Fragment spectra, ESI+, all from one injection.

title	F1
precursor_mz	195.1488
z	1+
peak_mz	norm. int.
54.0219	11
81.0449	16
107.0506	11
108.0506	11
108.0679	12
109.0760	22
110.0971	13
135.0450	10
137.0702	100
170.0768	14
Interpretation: Composition C11H19N2O+; not identified further. tR 4.6 min.
Annotated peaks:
  m/z 81.0449 C4H5N2+
  m/z 109.0760 C6H9N2+ loss of C5H10O
  m/z 110.0971 C7H12N+ loss of C4H7NO
  m/z 137.0702 C7H9N2O+ loss of C4H10

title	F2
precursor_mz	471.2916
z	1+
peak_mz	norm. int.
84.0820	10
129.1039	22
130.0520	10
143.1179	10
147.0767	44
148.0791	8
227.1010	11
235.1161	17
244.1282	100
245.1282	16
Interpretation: C21H39N6O6+; most likely C21H38N6O6 as [M+H]+. No structure assigned. tR 0.5 min.
Chance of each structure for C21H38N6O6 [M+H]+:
  0.17 CC(C)C(NC(=O)C(N)CCCCN)C(=O)N1CCCC1C(=O)NC(CCC(N)=O)C(=O)O (in silico)
  0.83 something else
Annotated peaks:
  m/z 143.1179 C7H15N2O+
  m/z 147.0767 C5H11N2O3+
  m/z 227.1010 C10H15N2O4+
  m/z 244.1282 C10H18N3O4+
  m/z 245.1282 C14H17N2O2+

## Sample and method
Organism listed for the study: Homo sapiens
MS platform: maXis
Preparation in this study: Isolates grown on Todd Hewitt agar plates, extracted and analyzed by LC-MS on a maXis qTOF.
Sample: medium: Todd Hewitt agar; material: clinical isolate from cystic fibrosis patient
Dataset: CF Strains Todd Hewitt Agar
MassIVE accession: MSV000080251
